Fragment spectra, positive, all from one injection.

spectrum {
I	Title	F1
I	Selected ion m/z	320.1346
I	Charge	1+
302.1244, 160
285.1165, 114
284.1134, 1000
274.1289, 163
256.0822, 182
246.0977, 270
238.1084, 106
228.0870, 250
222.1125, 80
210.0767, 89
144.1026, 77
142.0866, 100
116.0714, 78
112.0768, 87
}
The ion is C13H22NO8+. Class: Carboxylic acids and derivatives. (p = 1.00). tR 22 s.
Peaks:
m/z 112.0768 C6H10NO+
m/z 116.0714 C5H10NO2+
m/z 142.0866 C7H12NO2+ loss of C6H10O6
m/z 144.1026 C7H14NO2+ loss of C6H8O6
m/z 210.0767 C10H12NO4+ loss of C3H10O4
m/z 222.1125 C12H16NO3+ loss of CH6O5
m/z 228.0870 C10H14NO5+ loss of C3H8O3
m/z 238.1084 C12H16NO4+ loss of CH6O4
m/z 246.0977 C10H16NO6+ loss of C3H6O2
m/z 256.0822 C11H14NO6+ loss of C2H8O2
m/z 274.1289 C12H20NO6+ loss of CH2O2
m/z 284.1134 C13H18NO6+ loss of 2 H2O
m/z 302.1244 C13H20NO7+ loss of H2O

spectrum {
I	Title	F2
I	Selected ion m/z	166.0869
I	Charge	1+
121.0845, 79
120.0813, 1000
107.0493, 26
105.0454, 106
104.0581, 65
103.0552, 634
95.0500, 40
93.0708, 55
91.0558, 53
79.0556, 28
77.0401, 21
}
Putatively Phenylalanine (C9H11NO2, [M+H]+): c1ccc(CC(N)C(=O)O)cc1. tR 27 s.
Peaks:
m/z 93.0708 C7H9+ loss of C2H3NO2
m/z 95.0500 C6H7O+ loss of C3H5NO
m/z 103.0552 C8H7+ loss of CH5NO2
m/z 120.0813 C8H10N+ phenylalanine immonium

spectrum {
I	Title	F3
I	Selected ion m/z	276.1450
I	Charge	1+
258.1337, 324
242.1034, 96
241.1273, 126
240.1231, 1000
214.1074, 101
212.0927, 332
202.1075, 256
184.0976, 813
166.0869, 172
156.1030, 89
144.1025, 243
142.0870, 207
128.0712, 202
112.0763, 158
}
The ion is C12H22NO6+. (p = 0.99). tR 24 s.
Peaks:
m/z 112.0763 C6H10NO+ loss of C6H12O5
m/z 128.0712 C6H10NO2+ loss of C6H12O4
m/z 142.0870 C7H12NO2+ loss of C5H10O4
m/z 144.1025 C7H14NO2+ loss of C5H8O4
m/z 156.1030 C8H14NO2+ loss of C4H8O4
m/z 166.0869 C9H12NO2+ loss of C3H10O4
m/z 184.0976 C9H14NO3+ loss of C3H8O3
m/z 202.1075 C9H16NO4+ loss of C3H6O2
m/z 212.0927 C10H14NO4+ loss of C2H8O2
m/z 214.1074 C10H16NO4+ loss of C2H6O2
m/z 240.1231 C12H18NO4+ loss of 2 H2O
m/z 242.1034 C11H16NO5+ loss of CH6O
m/z 258.1337 C12H20NO5+ loss of H2O

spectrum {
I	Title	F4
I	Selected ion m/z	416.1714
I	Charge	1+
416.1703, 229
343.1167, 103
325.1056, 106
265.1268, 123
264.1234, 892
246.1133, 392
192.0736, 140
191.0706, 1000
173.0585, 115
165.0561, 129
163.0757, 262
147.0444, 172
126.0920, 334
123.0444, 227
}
C22H26NO7+; most likely C22H25NO7 as [M+H]+. No structure assigned. Class: Flavonoids. (p = 0.95). tR 179 s.
Peaks:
m/z 123.0444 C7H7O2+
m/z 126.0920 C7H12NO+
m/z 147.0444 C9H7O2+
m/z 163.0757 C10H11O2+
m/z 165.0561 C9H9O3+
m/z 191.0706 C11H11O3+
m/z 246.1133 C14H16NO3+ loss of C8H10O4
m/z 264.1234 C14H18NO4+ loss of C8H8O3
m/z 416.1703 precursor

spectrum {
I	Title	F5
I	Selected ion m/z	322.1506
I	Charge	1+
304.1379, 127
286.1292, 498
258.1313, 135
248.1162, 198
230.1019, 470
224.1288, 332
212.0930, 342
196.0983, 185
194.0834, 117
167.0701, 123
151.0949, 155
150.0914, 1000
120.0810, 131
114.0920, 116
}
C13H24NO8+; most likely C13H23NO8 as [M+H]+. No structure assigned. (p = 0.94). tR 57 s.
Peaks:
m/z 114.0920 C6H12NO+
m/z 120.0810 C8H10N+
m/z 150.0914 C9H12NO+ loss of C4H12O7
m/z 167.0701 C9H11O3+ loss of C4H13NO5
m/z 196.0983 C10H14NO3+ loss of C3H10O5
m/z 212.0930 C10H14NO4+ loss of C3H10O4
m/z 224.1288 C12H18NO3+ loss of CH6O5
m/z 286.1292 C13H20NO6+ loss of 2 H2O

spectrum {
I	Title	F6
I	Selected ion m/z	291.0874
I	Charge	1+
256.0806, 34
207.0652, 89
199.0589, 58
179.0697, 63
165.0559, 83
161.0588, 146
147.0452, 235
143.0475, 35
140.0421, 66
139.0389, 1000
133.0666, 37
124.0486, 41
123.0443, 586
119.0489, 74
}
Neutral formula C15H14O6 ([M+H]+); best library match epicatechin, SMILES Oc1cc(O)c2c(c1)OC(c1ccc(O)c(O)c1)C(O)C2. The isomer 3`,4,4`,5,7-Pentahydroxyflavan (Oc1cc(O)c2c(c1)OC(c1ccc(O)c(O)c1)CC2O) fits about as well. tR 78 s.
Peaks:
m/z 119.0489 C8H7O+ loss of C7H8O5
m/z 123.0443 C7H7O2+ loss of C8H8O4
m/z 139.0389 C7H7O3+ loss of C8H8O3
m/z 147.0452 C9H7O2+ loss of C6H8O4
m/z 165.0559 C9H9O3+ loss of C6H6O3
m/z 207.0652 C11H11O4+ loss of C4H4O2

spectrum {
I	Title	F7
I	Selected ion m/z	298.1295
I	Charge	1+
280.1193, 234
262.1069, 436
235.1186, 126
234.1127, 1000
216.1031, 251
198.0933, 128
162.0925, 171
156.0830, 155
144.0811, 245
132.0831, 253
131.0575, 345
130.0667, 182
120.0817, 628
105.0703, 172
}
C14H20NO6+; most likely C14H19NO6 as [M+H]+. No structure assigned. (p = 0.97). tR 34 s.
Possible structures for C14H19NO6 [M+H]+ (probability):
O=C(O)C(Cc1ccccc1)NCC1(O)OCC(O)C1O (28%)
O=CC(NC(Cc1ccccc1)C(=O)O)C(O)C(O)CO (in silico) (5%)
O=C(O)C(Cc1ccccc1)N=CC(O)C(O)C(O)CO (in silico) (3%)
other (64%)
Peaks:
m/z 105.0703 C8H9+ loss of C6H11NO6
m/z 120.0817 C8H10N+ loss of C6H10O6
m/z 144.0811 C10H10N+ loss of C4H10O6
m/z 162.0925 C10H12NO+ loss of C4H8O5
m/z 216.1031 C13H14NO2+ loss of CH6O4
m/z 234.1127 C13H16NO3+ loss of CH2O2 + H2O
m/z 280.1193 C14H18NO5+ loss of H2O

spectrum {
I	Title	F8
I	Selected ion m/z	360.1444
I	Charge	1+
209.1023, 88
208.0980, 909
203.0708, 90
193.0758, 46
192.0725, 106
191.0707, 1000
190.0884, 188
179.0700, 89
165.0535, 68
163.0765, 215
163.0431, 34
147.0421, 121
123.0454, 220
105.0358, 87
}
C19H22NO6+; most likely C19H21NO6 as [M+H]+. No structure assigned. Class: Flavonoids. (p = 0.96). tR 175 s.
Possible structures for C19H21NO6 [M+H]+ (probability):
Oc1ccc(C2Oc3cc(O)c(C4CCCN4)c(O)c3CC2O)cc1O (in silico) (12%)
Oc1ccc(C2Oc3c(c(O)cc(O)c3C3CCCN3)CC2O)cc1O (in silico) (3%)
other (85%)
Peaks:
m/z 123.0454 C7H7O2+
m/z 163.0765 C10H11O2+ loss of C9H11NO4
m/z 179.0700 C10H11O3+ loss of C9H11NO3
m/z 191.0707 C11H11O3+ loss of C8H11NO3
m/z 203.0708 C12H11O3+ loss of C7H11NO3
m/z 208.0980 C11H14NO3+ loss of C8H8O3

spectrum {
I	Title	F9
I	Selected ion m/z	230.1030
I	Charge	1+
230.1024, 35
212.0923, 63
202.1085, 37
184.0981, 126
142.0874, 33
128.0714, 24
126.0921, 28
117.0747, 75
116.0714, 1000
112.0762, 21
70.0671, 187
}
The ion is C10H16NO5+. (p = 0.99). tR 18 s.
Peaks:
m/z 116.0714 C5H10NO2+ loss of C5H6O3
m/z 184.0981 C9H14NO3+ loss of CH2O2
m/z 212.0923 C10H14NO4+ loss of H2O
m/z 230.1024 precursor

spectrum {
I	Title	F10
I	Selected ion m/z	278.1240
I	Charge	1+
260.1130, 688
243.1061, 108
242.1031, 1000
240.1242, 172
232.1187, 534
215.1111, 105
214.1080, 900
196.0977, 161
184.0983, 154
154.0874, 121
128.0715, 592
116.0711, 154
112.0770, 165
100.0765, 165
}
C11H20NO7+; most likely C11H19NO7 as [M+H]+. No structure assigned. (p = 0.98). tR 16 s.
Possible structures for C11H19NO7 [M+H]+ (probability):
O=C(CN1CCCC1C(=O)O)C(O)C(O)C(O)CO (25%)
O=C(O)C1CCCN1CC1(O)OCC(O)C(O)C1O (12%)
N-(1-Deoxy-1-fructosyl)proline, O=C(O)C1CCCN1CC1(O)OC(CO)C(O)C1O (7%)
O=C(O)C1CCCN1C1C(O)OC(CO)C(O)C1O (5%)
other (51%)
Peaks:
m/z 100.0765 C5H10NO+ loss of C6H10O6
m/z 112.0770 C6H10NO+ loss of C5H10O6
m/z 116.0711 C5H10NO2+ loss of C6H10O5
m/z 128.0715 C6H10NO2+ loss of C5H10O5
m/z 154.0874 C8H12NO2+ loss of C3H8O5
m/z 184.0983 C9H14NO3+ loss of C2H6O4
m/z 196.0977 C10H14NO3+ loss of CH6O4
m/z 214.1080 C10H16NO4+ loss of CH2O2 + H2O
m/z 232.1187 C10H18NO5+ loss of CH2O2
m/z 242.1031 C11H16NO5+ loss of 2 H2O
m/z 260.1130 C11H18NO6+ loss of H2O

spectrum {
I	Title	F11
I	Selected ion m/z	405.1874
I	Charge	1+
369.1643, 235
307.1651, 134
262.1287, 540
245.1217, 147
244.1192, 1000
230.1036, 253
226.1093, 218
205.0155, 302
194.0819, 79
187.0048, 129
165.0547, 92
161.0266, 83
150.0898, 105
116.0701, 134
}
C17H29N2O9+; most likely C17H28N2O9 as [M+H]+. No structure assigned. (p = 0.91). tR 80 s.
Peaks:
m/z 116.0701 C5H10NO2+
m/z 165.0547 C9H9O3+
m/z 194.0819 C10H12NO3+
m/z 230.1036 C10H16NO5+ loss of C7H13NO4
m/z 244.1192 C11H18NO5+ loss of C6H11NO4
m/z 262.1287 C11H20NO6+ loss of C6H9NO3
m/z 307.1651 C16H23N2O4+ loss of CH6O5

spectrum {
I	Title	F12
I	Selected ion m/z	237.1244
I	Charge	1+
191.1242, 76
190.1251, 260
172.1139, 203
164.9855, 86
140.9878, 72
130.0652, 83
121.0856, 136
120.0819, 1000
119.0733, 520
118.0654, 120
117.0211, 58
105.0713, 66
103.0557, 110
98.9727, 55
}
C12H17N2O3+; most likely C12H16N2O3 as [M+H]+. No structure assigned. (p = 0.93). tR 60 s.
Peaks:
m/z 118.0654 C8H8N+ loss of C4H9NO3
m/z 119.0733 C8H9N+•
m/z 120.0819 C8H10N+ loss of C4H7NO3
m/z 130.0652 C9H8N+ loss of C3H9NO3

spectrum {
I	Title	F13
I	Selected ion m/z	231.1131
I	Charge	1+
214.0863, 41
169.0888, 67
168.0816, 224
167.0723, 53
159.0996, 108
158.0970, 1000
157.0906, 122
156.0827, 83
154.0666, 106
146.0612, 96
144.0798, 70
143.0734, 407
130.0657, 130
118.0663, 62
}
[M+H]+, C13H14N2O2, CC1NC(C(=O)O)Cc2c1[nH]c1ccccc21, Tetrahydroharman-3-carboxylic acid [level 2]. tR 158 s.
Peaks:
m/z 118.0663 C8H8N+ loss of C5H7NO2
m/z 130.0657 C9H8N+ indolylmethyl (quinolinium)
m/z 143.0734 C10H9N+•
m/z 146.0612 C9H8NO+ loss of C4H7NO
m/z 154.0666 C11H8N+ loss of C2H7NO2
m/z 158.0970 C11H12N+ loss of C2H3NO2
m/z 168.0816 C12H10N+ loss of CH5NO2
m/z 214.0863 C13H12NO2+ loss of NH3

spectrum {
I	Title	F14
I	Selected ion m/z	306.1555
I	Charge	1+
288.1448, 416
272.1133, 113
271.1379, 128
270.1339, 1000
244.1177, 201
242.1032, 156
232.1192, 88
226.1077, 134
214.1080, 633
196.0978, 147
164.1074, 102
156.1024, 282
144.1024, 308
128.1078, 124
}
C13H24NO7+; most likely C13H23NO7 as [M+H]+. No structure assigned. (p = 0.97). tR 26 s.
Possible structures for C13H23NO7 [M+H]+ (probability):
CCOC(=O)C1CCCN1CC(=O)C(O)C(O)C(O)CO (in silico) (15%)
CCOC(=O)C1CCCN1CC1(O)OC(CO)C(O)C1O (in silico) (3%)
CCOC(=O)C1CCCN1CC1(O)OCC(O)C(O)C1O (in silico) (3%)
other (79%)
Peaks:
m/z 128.1078 C7H14NO+ loss of C6H10O6
m/z 144.1024 C7H14NO2+ loss of C6H10O5
m/z 156.1024 C8H14NO2+ loss of C5H10O5
m/z 164.1074 C10H14NO+ loss of C3H10O6
m/z 196.0978 C10H14NO3+ loss of C3H10O4
m/z 214.1080 C10H16NO4+ loss of C3H8O3
m/z 226.1077 C11H16NO4+ loss of C2H8O3
m/z 232.1192 C10H18NO5+ loss of C3H6O2
m/z 242.1032 C11H16NO5+ loss of C2H8O2
m/z 244.1177 C11H18NO5+ loss of C2H6O2
m/z 270.1339 C13H20NO5+ loss of 2 H2O
m/z 272.1133 C12H18NO6+ loss of CH6O
m/z 288.1448 C13H22NO6+ loss of H2O

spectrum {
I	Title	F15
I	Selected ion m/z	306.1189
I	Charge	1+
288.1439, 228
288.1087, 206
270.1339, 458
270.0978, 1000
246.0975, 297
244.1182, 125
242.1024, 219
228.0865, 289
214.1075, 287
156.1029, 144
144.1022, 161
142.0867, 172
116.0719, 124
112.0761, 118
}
C12H20NO8+; most likely C12H19NO8 as [M+H]+. No structure assigned. (p = 0.94). tR 21 s.
Peaks:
m/z 112.0761 C6H10NO+ loss of C6H10O7
m/z 116.0719 C5H10NO2+ loss of C7H10O6
m/z 142.0867 C7H12NO2+ loss of C5H8O6
m/z 144.1022 C7H14NO2+ loss of C5H6O6
m/z 156.1029 C8H14NO2+ loss of C4H6O6
m/z 214.1075 C10H16NO4+ loss of C2H4O4
m/z 228.0865 C10H14NO5+ loss of C2H6O3
m/z 242.1024 C11H16NO5+ loss of CH2O2 + H2O
m/z 244.1182 C11H18NO5+ loss of CH2O3
m/z 246.0975 C10H16NO6+ loss of C2H4O2
m/z 270.0978 C12H16NO6+ loss of 2 H2O
m/z 288.1087 C12H18NO7+ loss of H2O

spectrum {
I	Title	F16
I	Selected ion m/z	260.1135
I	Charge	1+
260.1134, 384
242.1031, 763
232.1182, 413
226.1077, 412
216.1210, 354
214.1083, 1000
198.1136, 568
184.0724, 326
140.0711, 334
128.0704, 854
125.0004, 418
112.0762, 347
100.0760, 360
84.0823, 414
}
Precursor ion composition C11H18NO6+; no structure assigned. Co-elutes with F10, which gives this ion as a fragment: possibly formed in the source. tR 19 s.
Peaks:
m/z 100.0760 C5H10NO+ loss of C6H8O5
m/z 112.0762 C6H10NO+ loss of C5H8O5
m/z 128.0704 C6H10NO2+ loss of C5H8O4
m/z 140.0711 C7H10NO2+ loss of C4H8O4
m/z 198.1136 C10H16NO3+ loss of CH2O3
m/z 214.1083 C10H16NO4+ loss of CH2O2
m/z 232.1182 C10H18NO5+ loss of CO
m/z 242.1031 C11H16NO5+ loss of H2O
m/z 260.1134 precursor

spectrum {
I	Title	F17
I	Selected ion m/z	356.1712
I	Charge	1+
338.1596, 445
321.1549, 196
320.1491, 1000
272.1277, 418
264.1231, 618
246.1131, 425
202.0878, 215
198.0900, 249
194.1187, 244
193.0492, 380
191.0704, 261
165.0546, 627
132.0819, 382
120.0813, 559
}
C17H26NO7+; most likely C17H25NO7 as [M+H]+. No structure assigned. (p = 0.95). tR 197 s.
Peaks:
m/z 120.0813 C8H10N+
m/z 132.0819 C9H10N+
m/z 165.0546 C9H9O3+ loss of C8H17NO4
m/z 191.0704 C11H11O3+ loss of C6H15NO4
m/z 193.0492 C10H9O4+ loss of C7H17NO3
m/z 194.1187 C11H16NO2+ loss of C6H10O5
m/z 198.0900 C10H14O4+•
m/z 246.1131 C14H16NO3+ loss of C3H10O4
m/z 264.1231 C14H18NO4+ loss of C3H8O3
m/z 320.1491 C17H22NO5+ loss of 2 H2O
m/z 338.1596 C17H24NO6+ loss of H2O

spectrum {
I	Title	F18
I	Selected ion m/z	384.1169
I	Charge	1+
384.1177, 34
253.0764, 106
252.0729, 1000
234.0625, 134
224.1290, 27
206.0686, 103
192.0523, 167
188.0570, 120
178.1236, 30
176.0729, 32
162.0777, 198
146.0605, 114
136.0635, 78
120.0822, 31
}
C14H17N5O8, [M+H]+: S-N6-succinyladenosine or an isomer (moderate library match). O=C(O)CC(Nc1ncnc2c1ncn2C1OC(CO)C(O)C1O)C(=O)O. tR 39 s.
Peaks:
m/z 162.0777 C7H8N5+
m/z 188.0570 C8H6N5O+ loss of C6H12O7
m/z 192.0523 C7H6N5O2+ loss of C7H12O6
m/z 206.0686 C8H8N5O2+ loss of C6H10O6
m/z 252.0729 C9H10N5O4+ loss of C5H8O4
m/z 384.1177 precursor

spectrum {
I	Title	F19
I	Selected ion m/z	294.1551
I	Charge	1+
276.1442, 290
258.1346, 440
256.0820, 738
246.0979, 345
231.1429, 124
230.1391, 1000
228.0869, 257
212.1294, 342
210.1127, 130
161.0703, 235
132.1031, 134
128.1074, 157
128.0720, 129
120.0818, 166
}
C12H24NO7+; most likely C12H23NO7 as [M+H]+. No structure assigned. (p = 0.98). tR 26 s.
Peaks:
m/z 120.0818 C8H10N+ loss of C4H14O7
m/z 128.1074 C7H14NO+ loss of C5H10O6
m/z 132.1031 C6H14NO2+ loss of C6H10O5
m/z 210.1127 C11H16NO3+ loss of CH8O4
m/z 212.1294 C11H18NO3+ loss of CH6O4
m/z 228.0869 C10H14NO5+ loss of C2H10O2
m/z 230.1391 C11H20NO4+ loss of CH2O2 + H2O
m/z 246.0979 C10H16NO6+ loss of C2H8O
m/z 258.1346 C12H20NO5+ loss of 2 H2O
m/z 276.1442 C12H22NO6+ loss of H2O

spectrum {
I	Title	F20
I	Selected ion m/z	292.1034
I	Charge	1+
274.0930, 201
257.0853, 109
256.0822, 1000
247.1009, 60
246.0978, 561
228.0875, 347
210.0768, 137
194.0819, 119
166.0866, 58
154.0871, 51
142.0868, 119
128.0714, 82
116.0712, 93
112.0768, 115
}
The ion is C11H18NO8+. (p = 1.00). tR 19 s.
Peaks:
m/z 112.0768 C6H10NO+ loss of C5H8O7
m/z 116.0712 C5H10NO2+ loss of C6H8O6
m/z 128.0714 C6H10NO2+ loss of C5H8O6
m/z 142.0868 C7H12NO2+ loss of C4H6O6
m/z 154.0871 C8H12NO2+ loss of C3H6O6
m/z 166.0866 C9H12NO2+ loss of C2H6O6
m/z 194.0819 C10H12NO3+ loss of CH6O5
m/z 210.0768 C10H12NO4+ loss of CH6O4
m/z 228.0875 C10H14NO5+ loss of CH2O2 + H2O
m/z 246.0978 C10H16NO6+ loss of CH2O2
m/z 256.0822 C11H14NO6+ loss of 2 H2O
m/z 274.0930 C11H16NO7+ loss of H2O

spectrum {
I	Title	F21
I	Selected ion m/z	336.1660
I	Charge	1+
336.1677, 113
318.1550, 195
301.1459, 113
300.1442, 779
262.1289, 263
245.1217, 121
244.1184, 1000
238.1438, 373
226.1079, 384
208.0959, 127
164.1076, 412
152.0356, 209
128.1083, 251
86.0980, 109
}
C14H26NO8+; most likely C14H25NO8 as [M+H]+. No structure assigned. (p = 0.97). tR 171 s.
Peaks:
m/z 128.1083 C7H14NO+
m/z 152.0356 C7H6NO3+ loss of C7H20O5
m/z 164.1076 C10H14NO+ loss of C4H12O7
m/z 226.1079 C11H16NO4+ loss of C3H10O4
m/z 238.1438 C13H20NO3+ loss of CH6O5
m/z 244.1184 C11H18NO5+ loss of C3H8O3
m/z 262.1289 C11H20NO6+ loss of C3H6O2
m/z 300.1442 C14H22NO6+ loss of 2 H2O
m/z 318.1550 C14H24NO7+ loss of H2O
m/z 336.1677 precursor

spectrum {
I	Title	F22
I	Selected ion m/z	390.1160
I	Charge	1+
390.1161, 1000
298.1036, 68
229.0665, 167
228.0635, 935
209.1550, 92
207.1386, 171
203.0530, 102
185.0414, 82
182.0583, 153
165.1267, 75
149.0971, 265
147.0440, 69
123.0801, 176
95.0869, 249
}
C17H21NNaO8+; most likely C17H21NO8 as [M+Na]+. No structure assigned. (p = 0.96). tR 193 s.
Peaks:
m/z 123.0801 C8H11O+
m/z 147.0440 C9H7O2+
m/z 149.0971 C10H13O+
m/z 182.0583 C10H9NNaO+
m/z 203.0530 C6H12NaO6+ loss of C11H9NO2
m/z 207.1386 C13H19O2+ loss of C4H2NNaO6
m/z 228.0635 C11H11NNaO3+ loss of C6H10O5
m/z 390.1161 precursor

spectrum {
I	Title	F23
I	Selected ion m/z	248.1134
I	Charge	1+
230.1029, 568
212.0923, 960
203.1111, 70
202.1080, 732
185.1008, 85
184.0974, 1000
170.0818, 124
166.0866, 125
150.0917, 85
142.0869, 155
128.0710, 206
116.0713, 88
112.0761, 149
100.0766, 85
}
The ion is C10H18NO6+. (p = 1.00). tR 16 s.
Peaks:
m/z 100.0766 C5H10NO+ loss of C5H8O5
m/z 112.0761 C6H10NO+ loss of C4H8O5
m/z 116.0713 C5H10NO2+ loss of C5H8O4
m/z 128.0710 C6H10NO2+ loss of C4H8O4
m/z 142.0869 C7H12NO2+ loss of C3H6O4
m/z 150.0917 C9H12NO+ loss of CH6O5
m/z 166.0866 C9H12NO2+ loss of CH6O4
m/z 170.0818 C8H12NO3+ loss of C2H6O3
m/z 184.0974 C9H14NO3+ loss of CH2O2 + H2O
m/z 202.1080 C9H16NO4+ loss of CH2O2
m/z 212.0923 C10H14NO4+ loss of 2 H2O
m/z 230.1029 C10H16NO5+ loss of H2O

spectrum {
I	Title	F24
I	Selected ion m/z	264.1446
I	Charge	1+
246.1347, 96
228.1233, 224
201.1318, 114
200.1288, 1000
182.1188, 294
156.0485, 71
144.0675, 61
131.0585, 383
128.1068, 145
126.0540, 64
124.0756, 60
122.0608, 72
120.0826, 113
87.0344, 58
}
C11H22NO6+; most likely C11H21NO6 as [M+H]+. No structure assigned. (p = 0.96). tR 28 s.
Possible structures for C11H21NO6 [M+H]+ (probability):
CC(C)CC(NCC(=O)C(O)C(O)CO)C(=O)O (19%)
CC(C)CC(NCC1(O)OCC(O)C1O)C(=O)O (in silico) (16%)
other (65%)
Peaks:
m/z 122.0608 C7H8NO+ loss of C4H14O5
m/z 124.0756 C7H10NO+ loss of C4H12O5
m/z 128.1068 C7H14NO+ loss of C4H8O5
m/z 182.1188 C10H16NO2+ loss of CH6O4
m/z 200.1288 C10H18NO3+ loss of CH2O2 + H2O
m/z 228.1233 C11H18NO4+ loss of 2 H2O
m/z 246.1347 C11H20NO5+ loss of H2O

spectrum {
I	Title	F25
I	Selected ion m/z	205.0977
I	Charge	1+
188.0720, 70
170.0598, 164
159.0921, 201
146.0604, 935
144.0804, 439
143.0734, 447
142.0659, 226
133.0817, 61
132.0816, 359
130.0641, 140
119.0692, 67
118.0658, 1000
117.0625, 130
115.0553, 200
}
[M+H]+, C11H12N2O2, NC(Cc1c[nH]c2ccccc12)C(=O)O, Tryptophan [level 2]. tR 57 s.
Peaks:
m/z 115.0553 C9H7+ loss of C2H6N2O2
m/z 118.0658 C8H8N+ loss of C3H5NO2
m/z 132.0816 C9H10N+ loss of C2H3NO2
m/z 142.0659 C10H8N+ loss of CH5NO2
m/z 143.0734 C10H9N+•
m/z 144.0804 C10H10N+ loss of CH3NO2
m/z 146.0604 C9H8NO+ loss of C2H5NO
m/z 159.0921 C10H11N2+ tryptophan immonium
m/z 170.0598 C11H8NO+ loss of H2O + NH3
m/z 188.0720 C11H10NO2+ loss of NH3

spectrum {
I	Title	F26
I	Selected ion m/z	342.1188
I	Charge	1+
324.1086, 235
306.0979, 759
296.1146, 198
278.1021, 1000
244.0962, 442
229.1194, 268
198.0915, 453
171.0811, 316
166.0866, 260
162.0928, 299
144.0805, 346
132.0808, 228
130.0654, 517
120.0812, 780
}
C15H20NO8+; most likely C15H19NO8 as [M+H]+. No structure assigned. (p = 0.99). tR 29 s.
Possible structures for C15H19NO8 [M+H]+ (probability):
O=C(O)C(Cc1ccccc1)NCC(=O)C(O)C(O)C(O)C(=O)O (13%)
O=C(O)C(Cc1ccccc1)NC(=O)C1OC(O)C(O)C(O)C1O (in silico) (11%)
other (76%)
Peaks:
m/z 120.0812 C8H10N+
m/z 130.0654 C9H8N+
m/z 132.0808 C9H10N+
m/z 144.0805 C10H10N+ loss of C5H10O8
m/z 162.0928 C10H12NO+ loss of C5H8O7
m/z 166.0866 C9H12NO2+ loss of C6H8O6
m/z 171.0811 C12H11O+ loss of C3H9NO7
m/z 198.0915 C13H12NO+ loss of C2H8O7
m/z 278.1021 C14H16NO5+ loss of CH2O2 + H2O
m/z 296.1146 C14H18NO6+ loss of CH2O2
m/z 306.0979 C15H16NO6+ loss of 2 H2O
m/z 324.1086 C15H18NO7+ loss of H2O

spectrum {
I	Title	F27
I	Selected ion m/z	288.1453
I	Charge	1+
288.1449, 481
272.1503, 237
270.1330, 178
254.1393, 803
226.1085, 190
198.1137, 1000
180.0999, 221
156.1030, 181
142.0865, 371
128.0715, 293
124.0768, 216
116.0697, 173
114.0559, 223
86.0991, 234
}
Ion C13H22NO6+; neutral C13H21NO6, RDBE 4; structure open. tR 38 s.
Peaks:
m/z 114.0559 C5H8NO2+ loss of C8H14O4
m/z 124.0768 C7H10NO+ loss of C6H12O5
m/z 128.0715 C6H10NO2+ loss of C7H12O4
m/z 142.0865 C7H12NO2+ loss of C6H10O4
m/z 156.1030 C8H14NO2+ loss of C5H8O4
m/z 198.1137 C10H16NO3+ loss of C3H6O3
m/z 226.1085 C11H16NO4+ loss of C2H6O2
m/z 288.1449 precursor

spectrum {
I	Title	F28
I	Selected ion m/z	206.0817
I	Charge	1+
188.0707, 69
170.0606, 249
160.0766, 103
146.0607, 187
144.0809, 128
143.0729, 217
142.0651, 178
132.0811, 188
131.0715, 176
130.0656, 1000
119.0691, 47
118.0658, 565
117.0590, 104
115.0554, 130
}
[M+H]+, C11H11NO3, c1[nH]c2ccccc2c1CC(O)C(=O)O, Indolelactic acid [level 2]. tR 193 s.
Peaks:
m/z 115.0554 C9H7+ loss of C2H5NO3
m/z 118.0658 C8H8N+ loss of C3H4O3
m/z 130.0656 C9H8N+ indolylmethyl (quinolinium)
m/z 132.0811 C9H10N+ loss of C2H2O3
m/z 142.0651 C10H8N+ loss of CH2O2 + H2O
m/z 143.0729 C10H9N+•
m/z 144.0809 C10H10N+ loss of CH2O3
m/z 146.0607 C9H8NO+ loss of C2H4O2
m/z 160.0766 C10H10NO+ loss of CH2O2
m/z 170.0606 C11H8NO+ loss of 2 H2O
m/z 188.0707 C11H10NO2+ loss of H2O

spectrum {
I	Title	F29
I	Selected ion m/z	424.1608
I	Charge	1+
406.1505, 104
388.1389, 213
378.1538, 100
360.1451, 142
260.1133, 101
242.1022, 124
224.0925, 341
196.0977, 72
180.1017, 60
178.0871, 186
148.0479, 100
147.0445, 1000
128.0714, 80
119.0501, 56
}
C20H26NO9+; most likely C20H25NO9 as [M+H]+. No structure assigned. (p = 0.99). tR 195 s.
Possible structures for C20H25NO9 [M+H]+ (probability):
O=C(C=Cc1ccc(O)cc1)OCC1OC(O)(CN2CCCC2C(=O)O)C(O)C1O (in silico) (10%)
O=C(C=Cc1ccc(O)cc1)OC1COC(O)(CN2CCCC2C(=O)O)C(O)C1O (in silico) (4%)
other (86%)
Peaks:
m/z 119.0501 C8H7O+
m/z 128.0714 C6H10NO2+
m/z 147.0445 C9H7O2+
m/z 178.0871 C10H12NO2+
m/z 180.1017 C10H14NO2+
m/z 196.0977 C10H14NO3+
m/z 224.0925 C11H14NO4+
m/z 242.1022 C11H16NO5+ loss of C9H10O4
m/z 260.1133 C11H18NO6+ loss of C9H8O3
m/z 360.1451 C19H22NO6+ loss of CH2O2 + H2O
m/z 388.1389 C20H22NO7+ loss of 2 H2O
m/z 406.1505 C20H24NO8+ loss of H2O

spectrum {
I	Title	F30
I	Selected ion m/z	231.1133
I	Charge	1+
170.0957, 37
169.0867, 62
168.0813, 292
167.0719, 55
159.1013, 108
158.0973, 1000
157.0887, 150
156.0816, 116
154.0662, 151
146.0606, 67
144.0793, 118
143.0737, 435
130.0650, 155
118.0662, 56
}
Tetrahydroharman-3-carboxylic acid, C13H14N2O2, [M+H]+, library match (level 2). SMILES CC1NC(C(=O)O)Cc2c1[nH]c1ccccc21. tR 106 s.
Peaks:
m/z 118.0662 C8H8N+ loss of C5H7NO2
m/z 130.0650 C9H8N+ indolylmethyl (quinolinium)
m/z 143.0737 C10H9N+•
m/z 146.0606 C9H8NO+ loss of C4H7NO
m/z 154.0662 C11H8N+ loss of C2H7NO2
m/z 156.0816 C11H10N+ loss of C2H5NO2
m/z 157.0887 C11H11N+•
m/z 158.0973 C11H12N+ loss of C2H3NO2
m/z 168.0813 C12H10N+ loss of CH5NO2

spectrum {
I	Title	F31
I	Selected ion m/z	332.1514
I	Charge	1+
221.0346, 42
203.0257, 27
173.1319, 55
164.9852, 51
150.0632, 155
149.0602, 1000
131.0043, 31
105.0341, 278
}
[M+NH4]+ of C18H18O5: Diethylene glycol dibenzoate, O=C(OCCOCCOC(=O)c1ccccc1)c1ccccc1. Class: Benzene and substituted derivatives. (p = 0.97). tR 142 s.
Possible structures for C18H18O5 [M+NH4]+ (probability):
Diethylene glycol dibenzoate, O=C(OCCOCCOC(=O)c1ccccc1)c1ccccc1 (97%)
other (3%)
Peaks:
m/z 105.0341 C7H5O+ benzoyl
m/z 149.0602 C9H9O2+ loss of C9H13NO3

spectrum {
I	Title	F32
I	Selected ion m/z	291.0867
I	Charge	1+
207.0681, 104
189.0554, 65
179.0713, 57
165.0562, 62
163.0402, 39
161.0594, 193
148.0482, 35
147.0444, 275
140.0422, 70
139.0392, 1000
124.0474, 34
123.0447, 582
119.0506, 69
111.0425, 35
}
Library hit: epicatechin; C15H14O6; [M+H]+; Oc1cc(O)c2c(c1)OC(c1ccc(O)c(O)c1)C(O)C2. The isomer 3`,4,4`,5,7-Pentahydroxyflavan (Oc1cc(O)c2c(c1)OC(c1ccc(O)c(O)c1)CC2O) fits about as well. tR 104 s.
Peaks:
m/z 123.0447 C7H7O2+ loss of C8H8O4
m/z 139.0392 C7H7O3+ loss of C8H8O3
m/z 147.0444 C9H7O2+ loss of C6H8O4
m/z 161.0594 C10H9O2+ loss of C5H6O4
m/z 163.0402 C9H7O3+ loss of C6H8O3
m/z 179.0713 C10H11O3+ loss of C5H4O3
m/z 189.0554 C11H9O3+ loss of C4H6O3

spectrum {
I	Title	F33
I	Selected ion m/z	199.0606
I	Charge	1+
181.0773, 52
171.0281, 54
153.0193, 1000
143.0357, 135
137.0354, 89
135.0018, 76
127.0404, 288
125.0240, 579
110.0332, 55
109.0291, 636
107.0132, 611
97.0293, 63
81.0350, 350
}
C9H10O5, [M+H]+: Ethyl gallate or an isomer (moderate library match). CCOC(=O)c1cc(O)c(O)c(O)c1. tR 194 s.
Peaks:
m/z 97.0293 C5H5O2+ loss of C4H6O3
m/z 109.0291 C6H5O2+ loss of C3H6O3
m/z 125.0240 C6H5O3+ loss of C3H6O2
m/z 153.0193 C7H5O4+ loss of C2H6O

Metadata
Source given for the study: food fermentation metagenome
Acquired on: maXis
Preparation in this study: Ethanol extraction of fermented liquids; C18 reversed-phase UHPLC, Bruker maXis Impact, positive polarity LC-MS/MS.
Study design: Untargeted LC-MS/MS metabolomics of commercial and homemade fermented beverages and related liquid foods (beer, wine, kombucha, spirits, kefir and others) from the Global FoodOmics project. Samples differ by product type and there is no experimental intervention.
Food ontology: cabernet sauvignon, red
Material: Wine_table_red
Method: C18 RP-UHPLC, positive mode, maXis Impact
Setting: beverage
Extract: ethanol
Study: GFOP - Food - Plate3 fermentedLQ
